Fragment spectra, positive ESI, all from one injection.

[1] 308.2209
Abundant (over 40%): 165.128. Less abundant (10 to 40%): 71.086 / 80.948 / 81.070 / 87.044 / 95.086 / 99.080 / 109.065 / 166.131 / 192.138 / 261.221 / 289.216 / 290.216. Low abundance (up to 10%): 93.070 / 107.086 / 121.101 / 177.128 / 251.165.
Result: Composition C18H30NO3+; not identified further. (p = 0.94). RT 4.2 min.
Fragment ions: 71.086 C5H11+; 81.070 C6H9+; 87.044 C4H7O2+; 93.070 C7H9+; 95.086 C7H11+; 99.080 C6H11O+; 107.086 C8H11+; 109.065 C7H9O+; 121.101 C9H13+; 165.128 C11H17O+; 177.128 C12H17O+; 192.138 C12H18NO+; 251.165 C15H23O3+ (loss of C3H7N)

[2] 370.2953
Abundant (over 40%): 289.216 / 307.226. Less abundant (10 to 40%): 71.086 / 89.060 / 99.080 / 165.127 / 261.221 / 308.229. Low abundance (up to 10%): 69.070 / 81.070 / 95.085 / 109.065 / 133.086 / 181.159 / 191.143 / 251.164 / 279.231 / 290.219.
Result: Ion C21H40NO4+, likely [M+NH4]+ of C21H36O4; structure open. (p = 0.93). RT 4.2 min.
Fragment ions: 71.086 C5H11+; 81.070 C6H9+; 99.080 C6H11O+; 109.065 C7H9O+; 165.127 C11H17O+; 181.159 C12H21O+; 261.221 C18H29O+; 279.231 C18H31O2+ (loss of C3H9NO2); 289.216 C19H29O2+ (loss of C2H11NO2); 307.226 C19H31O3+ (loss of C2H9NO)

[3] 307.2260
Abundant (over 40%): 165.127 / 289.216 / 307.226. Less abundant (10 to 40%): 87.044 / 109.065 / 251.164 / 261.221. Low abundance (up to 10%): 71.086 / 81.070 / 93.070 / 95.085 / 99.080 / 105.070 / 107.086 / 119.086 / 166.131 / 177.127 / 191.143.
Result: Composition C19H31O3+; not identified further. (p = 1.00). RT 4.2 min.
Fragment ions: 71.086 C5H11+; 81.070 C6H9+; 87.044 C4H7O2+; 93.070 C7H9+; 95.085 C7H11+; 99.080 C6H11O+; 105.070 C8H9+; 107.086 C8H11+; 109.065 C7H9O+; 119.086 C9H11+; 165.127 C11H17O+; 177.127 C12H17O+; 191.143 C13H19O+; 251.164 C15H23O3+ (loss of C4H8); 261.221 C18H29O+ (loss of CH2O2); 289.216 C19H29O2+ (loss of H2O); 307.226 C19H31O3+ precursor

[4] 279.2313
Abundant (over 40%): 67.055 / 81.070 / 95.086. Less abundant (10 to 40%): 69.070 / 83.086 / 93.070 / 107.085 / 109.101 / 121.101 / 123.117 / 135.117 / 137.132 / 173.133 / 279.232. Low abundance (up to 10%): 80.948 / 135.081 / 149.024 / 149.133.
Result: Composition C18H31O2+; not identified further. Likely class: Fatty Acyls. (p = 1.00). RT 4.4 min.
Fragment ions: 67.055 C5H7+; 69.070 C5H9+; 81.070 C6H9+; 83.086 C6H11+; 93.070 C7H9+; 95.086 C7H11+; 107.085 C8H11+; 109.101 C8H13+; 121.101 C9H13+; 123.117 C9H15+; 135.081 C9H11O+; 135.117 C10H15+; 137.132 C10H17+; 149.133 C11H17+; 279.232 C18H31O2+ precursor

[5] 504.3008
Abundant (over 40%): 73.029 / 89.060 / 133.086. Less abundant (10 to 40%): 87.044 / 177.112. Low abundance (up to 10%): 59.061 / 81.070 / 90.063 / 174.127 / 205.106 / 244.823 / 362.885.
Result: Ion C21H46NO12+, likely [M+NH4]+ of C21H42O12; structure open. Likely class: Carboxylic acids and derivatives. (p = 0.93). RT 4.4 min.
Fragment ions: 73.029 C3H5O2+; 87.044 C4H7O2+; 89.060 C4H9O2+; 177.112 C8H17O4+; 205.106 C9H17O5+

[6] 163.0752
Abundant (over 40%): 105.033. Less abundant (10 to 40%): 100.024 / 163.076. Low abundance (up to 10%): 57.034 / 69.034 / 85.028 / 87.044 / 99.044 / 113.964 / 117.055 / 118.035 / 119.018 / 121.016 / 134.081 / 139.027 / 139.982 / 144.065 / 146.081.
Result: Ion C10H11O2+, likely [M+H]+ of C10H10O2; structure open. (p = 0.97). RT 4.4 min.
Structure candidates for C10H10O2 [M+H]+, most likely first: Benzoylacetone, CC(=O)CC(=O)c1ccccc1 0.25; 2-hydroxy-1-phenylbut-2-en-1-one, CC=C(O)C(=O)c1ccccc1 0.13; Allyl benzoate, C=CCOC(=O)c1ccccc1 0.11; 3-hydroxy-1-phenylbut-3-en-1-one, C=C(O)CC(=O)c1ccccc1 0.09; other 0.42
Fragment ions: 57.034 C3H5O+; 69.034 C4H5O+ (loss of C6H6O); 85.028 C4H5O2+ (loss of C6H6); 87.044 C4H7O2+ (loss of C6H4); 99.044 C5H7O2+ (loss of C5H4); 105.033 C7H5O+ (loss of C3H6O); 163.076 C10H11O2+ precursor

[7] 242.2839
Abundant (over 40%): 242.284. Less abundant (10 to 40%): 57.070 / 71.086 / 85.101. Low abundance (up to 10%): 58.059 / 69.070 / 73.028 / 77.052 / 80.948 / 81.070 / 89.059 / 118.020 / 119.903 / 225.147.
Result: Composition C16H36N+; not identified further. Likely class: Organonitrogen compounds. (p = 1.00). RT 4.6 min.
Fragment ions: 57.070 C4H9+; 71.086 C5H11+; 85.101 C6H13+; 242.284 C16H36N+ precursor

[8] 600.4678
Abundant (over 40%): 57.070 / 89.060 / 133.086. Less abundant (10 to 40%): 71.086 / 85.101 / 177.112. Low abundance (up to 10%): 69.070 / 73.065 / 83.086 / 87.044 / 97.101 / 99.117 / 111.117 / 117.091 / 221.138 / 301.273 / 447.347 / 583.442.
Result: [M+NH4]+, C30H62O10, CCCCCCCCCCCCOCCOCCOCCOCCOCCOCCOCCOCCOCCO, Polidocanol [level 2] Chain isomers are possible. (Organic oxygen compounds / Organooxygen compounds). RT 4.6 min.
Fragment ions: 57.070 C4H9+; 69.070 C5H9+; 71.086 C5H11+; 73.065 C4H9O+; 83.086 C6H11+; 85.101 C6H13+; 87.044 C4H7O2+; 89.060 C4H9O2+; 97.101 C7H13+; 99.117 C7H15+; 111.117 C8H15+; 117.091 C6H13O2+; 177.112 C8H17O4+; 221.138 C10H21O5+; 301.273 C18H37O3+; 583.442 C30H63O10+ (loss of NH3)

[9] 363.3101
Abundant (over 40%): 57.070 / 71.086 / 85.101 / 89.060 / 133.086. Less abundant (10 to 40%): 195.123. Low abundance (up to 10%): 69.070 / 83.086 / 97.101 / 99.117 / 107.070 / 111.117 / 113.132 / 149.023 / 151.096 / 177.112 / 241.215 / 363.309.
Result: [M+H]+ of 3,6,9,12-Tetraoxatetracosan-1-ol (C20H42O5); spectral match. C(O)COCCOCCOCCOCCCCCCCCCCCC Branching and double-bond position are not determined by this spectrum. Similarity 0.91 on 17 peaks. RT 4.7 min.
Fragment ions: 57.070 C4H9+; 69.070 C5H9+; 71.086 C5H11+; 83.086 C6H11+; 85.101 C6H13+; 97.101 C7H13+; 99.117 C7H15+; 107.070 C4H11O3+; 111.117 C8H15+; 113.132 C8H17+; 151.096 C6H15O4+; 195.123 C8H19O5+; 363.309 C20H43O5+ precursor

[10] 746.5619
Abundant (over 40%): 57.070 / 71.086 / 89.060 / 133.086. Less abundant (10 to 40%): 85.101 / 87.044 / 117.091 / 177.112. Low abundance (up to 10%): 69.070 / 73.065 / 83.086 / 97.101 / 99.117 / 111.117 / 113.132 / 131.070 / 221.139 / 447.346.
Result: Ion C37H80NO13+, likely [M+NH4]+ of C37H76O13; structure open. Likely class: Organooxygen compounds. (p = 0.98). RT 4.8 min.
Structure candidates for C37H76O13 [M+NH4]+, most likely first: CCCCCCCCCCCCCOCCOCCOCCOCCOCCOCCOCCOCCOCCOCCOCCOCCO 0.30; CC(C)CCCCCCCCCCOCCOCCOCCOCCOCCOCCOCCOCCOCCOCCOCCOCCO 0.06; other 0.64
Fragment ions: 57.070 C4H9+; 69.070 C5H9+; 71.086 C5H11+; 73.065 C4H9O+; 85.101 C6H13+; 87.044 C4H7O2+; 89.060 C4H9O2+; 99.117 C7H15+; 111.117 C8H15+; 117.091 C6H13O2+; 177.112 C8H17O4+

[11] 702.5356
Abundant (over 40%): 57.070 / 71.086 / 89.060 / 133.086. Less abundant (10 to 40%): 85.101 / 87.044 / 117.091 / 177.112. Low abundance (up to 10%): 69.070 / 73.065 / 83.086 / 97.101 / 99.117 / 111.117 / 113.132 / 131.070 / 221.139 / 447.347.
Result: Ion C35H76NO12+, likely [M+NH4]+ of C35H72O12; structure open. Likely class: Organooxygen compounds. (p = 0.96). RT 4.8 min.
Structure candidates for C35H72O12 [M+NH4]+, most likely first: CCCCCCCCCCCCCOCCOCCOCCOCCOCCOCCOCCOCCOCCOCCOCCO 0.30; CC(C)CCCCCCCCCCOCCOCCOCCOCCOCCOCCOCCOCCOCCOCCOCCO 0.08; other 0.62
Fragment ions: 57.070 C4H9+; 69.070 C5H9+; 71.086 C5H11+; 73.065 C4H9O+; 85.101 C6H13+; 87.044 C4H7O2+; 89.060 C4H9O2+; 99.117 C7H15+; 111.117 C8H15+; 117.091 C6H13O2+; 177.112 C8H17O4+

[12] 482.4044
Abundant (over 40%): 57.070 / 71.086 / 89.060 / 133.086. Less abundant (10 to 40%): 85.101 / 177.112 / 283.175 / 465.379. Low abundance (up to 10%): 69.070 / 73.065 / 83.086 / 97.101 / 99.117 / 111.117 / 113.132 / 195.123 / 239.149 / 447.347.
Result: Ion C25H56NO7+, likely [M+NH4]+ of C25H52O7; structure open. Likely class: Organooxygen compounds. (p = 1.00). RT 4.8 min.
Structure candidates for C25H52O7 [M+NH4]+, most likely first: CCCCCCCCCCCCCOCCOCCOCCOCCOCCOCCO 0.30; CC(C)CCCCCCCCCCOCCOCCOCCOCCOCCOCCO 0.11; other 0.59
Fragment ions: 57.070 C4H9+; 69.070 C5H9+; 71.086 C5H11+; 85.101 C6H13+; 99.117 C7H15+; 111.117 C8H15+; 283.175 C12H27O7+; 465.379 C25H53O7+ (loss of NH3)

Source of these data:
Source given for the study: environmental samples
Mass spectrometer: Q Exactive
Preparation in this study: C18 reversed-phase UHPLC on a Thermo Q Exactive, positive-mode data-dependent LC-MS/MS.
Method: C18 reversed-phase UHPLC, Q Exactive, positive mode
Dataset: EMP 500 Metabolomics
Repository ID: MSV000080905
